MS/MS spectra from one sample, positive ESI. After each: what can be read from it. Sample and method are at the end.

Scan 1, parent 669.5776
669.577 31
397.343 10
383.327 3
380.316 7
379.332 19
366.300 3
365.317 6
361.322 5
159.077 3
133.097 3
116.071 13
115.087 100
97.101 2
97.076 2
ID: Likely formula C39H76N2O6 ([M+H]+, ion C39H77N2O6+). Likely class: Carboxylic acids and derivatives. It comes off at 441 s.
Fragment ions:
115.087 C5H11N2O+
116.071 C5H10NO2+
361.322 C23H41N2O+
379.332 C23H43N2O2+
380.316 C23H42NO3+
397.343 C23H45N2O3+
669.577 C39H77N2O6+ precursor
Structure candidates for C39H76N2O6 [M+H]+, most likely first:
CCCCCCCCCCCCCCCC(CC(=O)NC(CCCN)C(=O)O)OC(=O)CC(O)CCCCCCCCCCCCC (in silico), p=6%
CC(C)CCCCCCCCCCCC(O)CC(=O)OC(CCCCCCCCCCCC(C)C)CC(=O)NC(CCCN)C(=O)O (in silico), p=4%
other, p=90%

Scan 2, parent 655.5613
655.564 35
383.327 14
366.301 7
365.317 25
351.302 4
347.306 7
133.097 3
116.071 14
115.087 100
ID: Likely formula C38H74N2O6 ([M+H]+, ion C38H75N2O6+). Likely class: Carboxylic acids and derivatives. It comes off at 443 s.
Fragment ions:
115.087 C5H11N2O+
116.071 C5H10NO2+
347.306 C22H39N2O+
365.317 C22H41N2O2+
366.301 C22H40NO3+
383.327 C22H43N2O3+
655.564 C38H75N2O6+ precursor
Structure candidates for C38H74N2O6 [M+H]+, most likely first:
CC(C)CCCCCCCCCCCC(CC(=O)NC(CCCN)C(=O)O)OC(=O)CC(O)CCCCCCCCCCC(C)C (in silico), p=9%
CC(C)CCCCCCCCCCCC(O)CC(=O)NC(CCCNC(=O)CC(O)CCCCCCCCCCC(C)C)C(=O)O (in silico), p=3%
other, p=88%

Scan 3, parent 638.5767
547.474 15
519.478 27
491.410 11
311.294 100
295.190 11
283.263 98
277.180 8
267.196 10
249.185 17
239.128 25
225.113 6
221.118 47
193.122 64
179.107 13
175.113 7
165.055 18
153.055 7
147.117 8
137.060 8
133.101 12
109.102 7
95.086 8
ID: Likely formula C39H72O5 ([M+NH4]+, ion C39H76NO5+). It comes off at 446 s.
Fragment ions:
95.086 C7H11+
109.102 C8H13+
133.101 C10H13+
137.060 C8H9O2+
147.117 C11H15+
153.055 C8H9O3+
165.055 C9H9O3+
175.113 C12H15O+
179.107 C11H15O2+
193.122 C12H17O2+
221.118 C13H17O3+
225.113 C12H17O4+
239.128 C13H19O4+
249.185 C16H25O2+
267.196 C16H27O3+
277.180 C17H25O3+
283.263 C18H35O2+
295.190 C17H27O4+
311.294 C20H39O2+
519.478 C34H63O3+ (loss of C5H13NO2)

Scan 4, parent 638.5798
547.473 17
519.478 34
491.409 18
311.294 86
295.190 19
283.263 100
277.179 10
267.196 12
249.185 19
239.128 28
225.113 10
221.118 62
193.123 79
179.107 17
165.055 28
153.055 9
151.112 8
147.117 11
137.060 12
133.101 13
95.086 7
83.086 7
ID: Likely formula C39H72O5 ([M+NH4]+, ion C39H76NO5+). It comes off at 446 s.
Fragment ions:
83.086 C6H11+
95.086 C7H11+
133.101 C10H13+
137.060 C8H9O2+
147.117 C11H15+
151.112 C10H15O+
153.055 C8H9O3+
165.055 C9H9O3+
179.107 C11H15O2+
193.123 C12H17O2+
221.118 C13H17O3+
225.113 C12H17O4+
239.128 C13H19O4+
249.185 C16H25O2+
267.196 C16H27O3+
277.179 C17H25O3+
283.263 C18H35O2+
295.190 C17H27O4+
311.294 C20H39O2+
519.478 C34H63O3+ (loss of C5H13NO2)

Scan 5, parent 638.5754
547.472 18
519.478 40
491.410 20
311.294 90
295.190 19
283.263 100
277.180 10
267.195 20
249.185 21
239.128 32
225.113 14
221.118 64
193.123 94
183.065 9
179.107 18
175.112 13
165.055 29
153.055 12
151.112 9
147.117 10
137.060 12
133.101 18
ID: Likely formula C39H72O5 ([M+NH4]+, ion C39H76NO5+). It comes off at 447 s.
Fragment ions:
133.101 C10H13+
137.060 C8H9O2+
147.117 C11H15+
151.112 C10H15O+
153.055 C8H9O3+
165.055 C9H9O3+
175.112 C12H15O+
179.107 C11H15O2+
183.065 C9H11O4+
193.123 C12H17O2+
221.118 C13H17O3+
225.113 C12H17O4+
239.128 C13H19O4+
249.185 C16H25O2+
267.195 C16H27O3+
277.180 C17H25O3+
283.263 C18H35O2+
295.190 C17H27O4+
311.294 C20H39O2+
519.478 C34H63O3+ (loss of C5H13NO2)

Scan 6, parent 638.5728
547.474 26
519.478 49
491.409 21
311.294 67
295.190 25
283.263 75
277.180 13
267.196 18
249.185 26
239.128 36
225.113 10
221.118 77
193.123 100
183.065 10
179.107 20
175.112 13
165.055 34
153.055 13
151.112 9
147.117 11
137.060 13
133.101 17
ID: Likely formula C39H72O5 ([M+NH4]+, ion C39H76NO5+). It comes off at 449 s.
Fragment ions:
133.101 C10H13+
137.060 C8H9O2+
147.117 C11H15+
151.112 C10H15O+
153.055 C8H9O3+
165.055 C9H9O3+
175.112 C12H15O+
179.107 C11H15O2+
183.065 C9H11O4+
193.123 C12H17O2+
221.118 C13H17O3+
225.113 C12H17O4+
239.128 C13H19O4+
249.185 C16H25O2+
267.196 C16H27O3+
277.180 C17H25O3+
283.263 C18H35O2+
295.190 C17H27O4+
311.294 C20H39O2+
519.478 C34H63O3+ (loss of C5H13NO2)

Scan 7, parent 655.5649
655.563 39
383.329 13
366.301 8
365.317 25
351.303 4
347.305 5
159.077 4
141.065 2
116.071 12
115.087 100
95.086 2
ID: Likely formula C38H74N2O6 ([M+H]+, ion C38H75N2O6+). Likely class: Carboxylic acids and derivatives. It comes off at 450 s.
Fragment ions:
115.087 C5H11N2O+
116.071 C5H10NO2+
159.077 C6H11N2O3+
347.305 C22H39N2O+
365.317 C22H41N2O2+
366.301 C22H40NO3+
383.329 C22H43N2O3+
655.563 C38H75N2O6+ precursor
Structure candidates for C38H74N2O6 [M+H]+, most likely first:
CC(C)CCCCCCCCCCCC(CC(=O)NC(CCCN)C(=O)O)OC(=O)CC(O)CCCCCCCCCCC(C)C (in silico), p=9%
CC(C)CCCCCCCCCCCC(O)CC(=O)NC(CCCNC(=O)CC(O)CCCCCCCCCCC(C)C)C(=O)O (in silico), p=3%
other, p=88%

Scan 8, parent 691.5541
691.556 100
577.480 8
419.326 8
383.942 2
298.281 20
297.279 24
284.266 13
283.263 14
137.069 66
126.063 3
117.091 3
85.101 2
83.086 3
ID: Likely formula C39H76N2O6 ([M+Na]+, ion C39H76N2NaO6+). Likely class: Carboxylic acids and derivatives. Another ion of the same compound would help confirm this. It comes off at 450 s.
Fragment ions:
83.086 C6H11+
117.091 C6H13O2+
137.069 C5H10N2NaO+
283.263 C18H35O2+
297.279 C19H37O2+
419.326 C23H44N2NaO3+
691.556 C39H76N2NaO6+ precursor

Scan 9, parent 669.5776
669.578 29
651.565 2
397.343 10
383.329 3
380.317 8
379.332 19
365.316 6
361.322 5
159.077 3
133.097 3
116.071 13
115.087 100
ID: Likely formula C39H76N2O6 ([M+H]+, ion C39H77N2O6+). Likely class: Carboxylic acids and derivatives. It comes off at 451 s.
Fragment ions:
115.087 C5H11N2O+
116.071 C5H10NO2+
361.322 C23H41N2O+
379.332 C23H43N2O2+
380.317 C23H42NO3+
397.343 C23H45N2O3+
669.578 C39H77N2O6+ precursor
Structure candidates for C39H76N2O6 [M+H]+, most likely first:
CCCCCCCCCCCCCCCC(CC(=O)NC(CCCN)C(=O)O)OC(=O)CC(O)CCCCCCCCCCCCC (in silico), p=6%
CC(C)CCCCCCCCCCCC(O)CC(=O)OC(CCCCCCCCCCCC(C)C)CC(=O)NC(CCCN)C(=O)O (in silico), p=4%
other, p=90%

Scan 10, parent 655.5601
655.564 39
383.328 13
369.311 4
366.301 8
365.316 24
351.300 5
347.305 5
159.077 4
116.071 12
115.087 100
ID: Likely formula C38H74N2O6 ([M+H]+, ion C38H75N2O6+). Likely class: Carboxylic acids and derivatives. It comes off at 452 s.
Fragment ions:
115.087 C5H11N2O+
116.071 C5H10NO2+
159.077 C6H11N2O3+
347.305 C22H39N2O+
351.300 C21H39N2O2+
365.316 C22H41N2O2+
366.301 C22H40NO3+
369.311 C21H41N2O3+
383.328 C22H43N2O3+
655.564 C38H75N2O6+ precursor
Structure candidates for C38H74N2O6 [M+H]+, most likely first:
CC(C)CCCCCCCCCCCC(CC(=O)NC(CCCN)C(=O)O)OC(=O)CC(O)CCCCCCCCCCC(C)C (in silico), p=9%
CC(C)CCCCCCCCCCCC(O)CC(=O)NC(CCCNC(=O)CC(O)CCCCCCCCCCC(C)C)C(=O)O (in silico), p=3%
other, p=88%

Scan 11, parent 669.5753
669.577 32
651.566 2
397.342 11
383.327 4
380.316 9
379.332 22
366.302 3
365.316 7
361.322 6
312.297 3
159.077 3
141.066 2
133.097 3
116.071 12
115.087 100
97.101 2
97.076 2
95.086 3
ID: Likely formula C39H76N2O6 ([M+H]+, ion C39H77N2O6+). Likely class: Carboxylic acids and derivatives. It comes off at 452 s.
Fragment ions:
115.087 C5H11N2O+
116.071 C5H10NO2+
361.322 C23H41N2O+
365.316 C22H41N2O2+
379.332 C23H43N2O2+
380.316 C23H42NO3+
397.342 C23H45N2O3+
669.577 C39H77N2O6+ precursor
Structure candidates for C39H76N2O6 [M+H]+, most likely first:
CCCCCCCCCCCCCCCC(CC(=O)NC(CCCN)C(=O)O)OC(=O)CC(O)CCCCCCCCCCCCC (in silico), p=6%
CC(C)CCCCCCCCCCCC(O)CC(=O)OC(CCCCCCCCCCCC(C)C)CC(=O)NC(CCCN)C(=O)O (in silico), p=4%
other, p=90%

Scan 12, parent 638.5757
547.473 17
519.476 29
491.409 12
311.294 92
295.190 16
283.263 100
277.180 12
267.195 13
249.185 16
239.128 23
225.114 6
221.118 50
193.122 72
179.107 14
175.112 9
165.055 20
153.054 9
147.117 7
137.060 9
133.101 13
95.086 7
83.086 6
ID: Likely formula C39H72O5 ([M+NH4]+, ion C39H76NO5+). It comes off at 455 s.
Fragment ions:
83.086 C6H11+
95.086 C7H11+
133.101 C10H13+
137.060 C8H9O2+
147.117 C11H15+
153.054 C8H9O3+
165.055 C9H9O3+
175.112 C12H15O+
179.107 C11H15O2+
193.122 C12H17O2+
221.118 C13H17O3+
225.114 C12H17O4+
239.128 C13H19O4+
249.185 C16H25O2+
267.195 C16H27O3+
277.180 C17H25O3+
283.263 C18H35O2+
295.190 C17H27O4+
311.294 C20H39O2+
519.476 C34H63O3+ (loss of C5H13NO2)

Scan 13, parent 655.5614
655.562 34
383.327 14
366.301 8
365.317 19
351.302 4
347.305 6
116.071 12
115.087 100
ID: Likely formula C38H74N2O6 ([M+H]+, ion C38H75N2O6+). Likely class: Carboxylic acids and derivatives. It comes off at 458 s.
Fragment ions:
115.087 C5H11N2O+
116.071 C5H10NO2+
347.305 C22H39N2O+
365.317 C22H41N2O2+
366.301 C22H40NO3+
383.327 C22H43N2O3+
655.562 C38H75N2O6+ precursor
Structure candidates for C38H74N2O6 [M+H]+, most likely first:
CC(C)CCCCCCCCCCCC(CC(=O)NC(CCCN)C(=O)O)OC(=O)CC(O)CCCCCCCCCCC(C)C (in silico), p=9%
CC(C)CCCCCCCCCCCC(O)CC(=O)NC(CCCNC(=O)CC(O)CCCCCCCCCCC(C)C)C(=O)O (in silico), p=3%
other, p=88%

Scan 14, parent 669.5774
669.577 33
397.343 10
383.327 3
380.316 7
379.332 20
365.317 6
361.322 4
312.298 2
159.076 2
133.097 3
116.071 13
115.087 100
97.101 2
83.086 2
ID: Likely formula C39H76N2O6 ([M+H]+, ion C39H77N2O6+). Likely class: Carboxylic acids and derivatives. It comes off at 458 s.
Fragment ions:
115.087 C5H11N2O+
116.071 C5H10NO2+
361.322 C23H41N2O+
379.332 C23H43N2O2+
380.316 C23H42NO3+
397.343 C23H45N2O3+
669.577 C39H77N2O6+ precursor
Structure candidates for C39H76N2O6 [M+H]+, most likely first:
CCCCCCCCCCCCCCCC(CC(=O)NC(CCCN)C(=O)O)OC(=O)CC(O)CCCCCCCCCCCCC (in silico), p=6%
CC(C)CCCCCCCCCCCC(O)CC(=O)OC(CCCCCCCCCCCC(C)C)CC(=O)NC(CCCN)C(=O)O (in silico), p=4%
other, p=90%

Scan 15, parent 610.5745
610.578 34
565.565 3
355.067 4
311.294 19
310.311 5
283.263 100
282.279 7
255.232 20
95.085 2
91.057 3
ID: The ion is C38H76NO4+. It comes off at 459 s.
Fragment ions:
255.232 C16H31O2+
282.279 C18H36NO+
283.263 C18H35O2+
310.311 C20H40NO+
311.294 C20H39O2+
610.578 C38H76NO4+ precursor
Structure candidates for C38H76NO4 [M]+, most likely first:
bis(2-hexadecanoyloxyethyl)-dimethylazanium, CCCCCCCCCCCCCCCC(=O)OCC[N+](C)(C)CCOC(=O)CCCCCCCCCCCCCCC, p=18%
other, p=82%

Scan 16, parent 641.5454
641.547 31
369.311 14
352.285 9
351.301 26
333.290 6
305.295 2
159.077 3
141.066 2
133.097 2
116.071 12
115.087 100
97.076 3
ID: Likely formula C37H72N2O6 ([M+H]+, ion C37H73N2O6+). Likely class: Carboxylic acids and derivatives. It comes off at 461 s.
Fragment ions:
115.087 C5H11N2O+
116.071 C5H10NO2+
333.290 C21H37N2O+
352.285 C21H38NO3+
369.311 C21H41N2O3+
641.547 C37H73N2O6+ precursor
Structure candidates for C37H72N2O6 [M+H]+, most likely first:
CCCCCCCCCCCCCC(O)CC(=O)OC(CCCCCCCCCCCCC)CC(=O)NC(CCCN)C(=O)O (in silico), p=12%
CC(C)CCCCCCCCCCC(O)CC(=O)OC(CCCCCCCCCCC(C)C)CC(=O)NC(CCCN)C(=O)O (in silico), p=5%
other, p=83%

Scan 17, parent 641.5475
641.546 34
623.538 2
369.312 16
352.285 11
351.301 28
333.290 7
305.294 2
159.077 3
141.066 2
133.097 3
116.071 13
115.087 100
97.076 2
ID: Likely formula C37H72N2O6 ([M+H]+, ion C37H73N2O6+). Likely class: Carboxylic acids and derivatives. It comes off at 462 s.
Fragment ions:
115.087 C5H11N2O+
116.071 C5H10NO2+
333.290 C21H37N2O+
352.285 C21H38NO3+
369.312 C21H41N2O3+
641.546 C37H73N2O6+ precursor
Structure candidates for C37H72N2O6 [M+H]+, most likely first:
CCCCCCCCCCCCCC(O)CC(=O)OC(CCCCCCCCCCCCC)CC(=O)NC(CCCN)C(=O)O (in silico), p=12%
CC(C)CCCCCCCCCCC(O)CC(=O)OC(CCCCCCCCCCC(C)C)CC(=O)NC(CCCN)C(=O)O (in silico), p=5%
other, p=83%

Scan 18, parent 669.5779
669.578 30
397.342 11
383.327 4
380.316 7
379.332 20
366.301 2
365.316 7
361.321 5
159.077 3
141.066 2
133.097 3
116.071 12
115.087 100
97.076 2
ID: Likely formula C39H76N2O6 ([M+H]+, ion C39H77N2O6+). Likely class: Carboxylic acids and derivatives. It comes off at 463 s.
Fragment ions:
115.087 C5H11N2O+
116.071 C5H10NO2+
361.321 C23H41N2O+
379.332 C23H43N2O2+
380.316 C23H42NO3+
397.342 C23H45N2O3+
669.578 C39H77N2O6+ precursor
Structure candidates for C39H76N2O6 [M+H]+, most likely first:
CCCCCCCCCCCCCCCC(CC(=O)NC(CCCN)C(=O)O)OC(=O)CC(O)CCCCCCCCCCCCC (in silico), p=6%
CC(C)CCCCCCCCCCCC(O)CC(=O)OC(CCCCCCCCCCCC(C)C)CC(=O)NC(CCCN)C(=O)O (in silico), p=4%
other, p=90%

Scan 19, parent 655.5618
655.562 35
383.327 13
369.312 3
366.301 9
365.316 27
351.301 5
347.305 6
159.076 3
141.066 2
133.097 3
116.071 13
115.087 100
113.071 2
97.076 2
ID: Likely formula C38H74N2O6 ([M+H]+, ion C38H75N2O6+). Likely class: Carboxylic acids and derivatives. It comes off at 464 s.
Fragment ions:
115.087 C5H11N2O+
116.071 C5H10NO2+
347.305 C22H39N2O+
365.316 C22H41N2O2+
366.301 C22H40NO3+
383.327 C22H43N2O3+
655.562 C38H75N2O6+ precursor
Structure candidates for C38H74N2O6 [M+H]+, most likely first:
CC(C)CCCCCCCCCCCC(CC(=O)NC(CCCN)C(=O)O)OC(=O)CC(O)CCCCCCCCCCC(C)C (in silico), p=9%
CC(C)CCCCCCCCCCCC(O)CC(=O)NC(CCCNC(=O)CC(O)CCCCCCCCCCC(C)C)C(=O)O (in silico), p=3%
other, p=88%

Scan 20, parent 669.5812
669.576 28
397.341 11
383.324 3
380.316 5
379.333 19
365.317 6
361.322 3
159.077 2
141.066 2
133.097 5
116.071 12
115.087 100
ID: Likely formula C39H76N2O6 ([M+H]+, ion C39H77N2O6+). Likely class: Carboxylic acids and derivatives. It comes off at 468 s.
Fragment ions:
115.087 C5H11N2O+
116.071 C5H10NO2+
133.097 C5H13N2O2+
379.333 C23H43N2O2+
380.316 C23H42NO3+
397.341 C23H45N2O3+
669.576 C39H77N2O6+ precursor
Structure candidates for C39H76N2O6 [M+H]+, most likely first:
CCCCCCCCCCCCCCCC(CC(=O)NC(CCCN)C(=O)O)OC(=O)CC(O)CCCCCCCCCCCCC (in silico), p=6%
CC(C)CCCCCCCCCCCC(O)CC(=O)OC(CCCCCCCCCCCC(C)C)CC(=O)NC(CCCN)C(=O)O (in silico), p=4%
other, p=90%

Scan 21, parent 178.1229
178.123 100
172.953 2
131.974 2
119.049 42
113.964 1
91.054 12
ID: The ion is C11H16NO+. It comes off at 470 s.
Fragment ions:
91.054 C7H7+ (loss of C4H9NO)
119.049 C8H7O+ (loss of C3H9N)
178.123 C11H16NO+ precursor
Structure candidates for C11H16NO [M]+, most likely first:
trimethyl(phenacyl)azanium, C[N+](C)(C)CC(=O)c1ccccc1, p=14%
(2-formylphenyl)methyl-trimethylazanium, C[N+](C)(C)Cc1ccccc1C=O, p=9%
trimethyl-(4-methylbenzoyl)azanium, Cc1ccc(C(=O)[N+](C)(C)C)cc1, p=7%
[(E)-2-(4-hydroxyphenyl)ethenyl]-trimethylazanium, C[N+](C)(C)C=Cc1ccc(O)cc1, p=6%
other, p=64%

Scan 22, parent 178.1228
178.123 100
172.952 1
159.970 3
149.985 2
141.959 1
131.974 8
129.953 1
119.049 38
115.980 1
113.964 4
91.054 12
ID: The ion is C11H16NO+. It comes off at 476 s.
Fragment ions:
91.054 C7H7+ (loss of C4H9NO)
119.049 C8H7O+ (loss of C3H9N)
178.123 C11H16NO+ precursor
Structure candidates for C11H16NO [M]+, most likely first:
[(E)-2-(4-hydroxyphenyl)ethenyl]-trimethylazanium, C[N+](C)(C)C=Cc1ccc(O)cc1, p=12%
trimethyl(phenacyl)azanium, C[N+](C)(C)CC(=O)c1ccccc1, p=10%
trimethyl-(4-methylbenzoyl)azanium, Cc1ccc(C(=O)[N+](C)(C)C)cc1, p=6%
(2-formylphenyl)methyl-trimethylazanium, C[N+](C)(C)Cc1ccccc1C=O, p=5%
other, p=67%

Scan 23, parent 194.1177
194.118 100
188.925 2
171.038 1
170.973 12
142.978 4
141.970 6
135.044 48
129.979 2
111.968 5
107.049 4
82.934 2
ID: The ion is C11H16NO2+. It comes off at 480 s.
Fragment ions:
107.049 C7H7O+ (loss of C4H9NO)
135.044 C8H7O2+ (loss of C3H9N)
194.118 C11H16NO2+ precursor

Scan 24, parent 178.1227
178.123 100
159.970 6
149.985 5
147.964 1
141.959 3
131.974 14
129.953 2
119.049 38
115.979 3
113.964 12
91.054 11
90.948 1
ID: The ion is C11H16NO+. It comes off at 481 s.
Fragment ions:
91.054 C7H7+ (loss of C4H9NO)
119.049 C8H7O+ (loss of C3H9N)
178.123 C11H16NO+ precursor
Structure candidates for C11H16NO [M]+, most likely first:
(2-formylphenyl)methyl-trimethylazanium, C[N+](C)(C)Cc1ccccc1C=O, p=23%
trimethyl(phenacyl)azanium, C[N+](C)(C)CC(=O)c1ccccc1, p=12%
(4-formylphenyl)methyl-trimethylazanium, C[N+](C)(C)Cc1ccc(C=O)cc1, p=9%
trimethyl-(4-methylbenzoyl)azanium, Cc1ccc(C(=O)[N+](C)(C)C)cc1, p=4%
(3-formylphenyl)methyl-trimethylazanium, C[N+](C)(C)Cc1cccc(C=O)c1, p=3%
other, p=49%

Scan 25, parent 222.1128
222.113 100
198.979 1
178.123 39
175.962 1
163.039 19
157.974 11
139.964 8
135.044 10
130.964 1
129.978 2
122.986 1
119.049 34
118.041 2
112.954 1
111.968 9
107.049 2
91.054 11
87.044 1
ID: The ion is C12H16NO3+. It comes off at 485 s.
Fragment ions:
91.054 C7H7+ (loss of C5H9NO3)
107.049 C7H7O+ (loss of C5H9NO2)
119.049 C8H7O+ (loss of C4H9NO2)
135.044 C8H7O2+ (loss of C4H9NO)
163.039 C9H7O3+ (loss of C3H9N)
178.123 C11H16NO+ (loss of CO2)
222.113 C12H16NO3+ precursor

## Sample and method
Mass spectrometer: Q-Exactive
Study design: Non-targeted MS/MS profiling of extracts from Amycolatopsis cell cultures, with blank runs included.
Run type: blank
Method: Q-Exactive LC-MS/MS
Title: Amycolatopsis Extracts
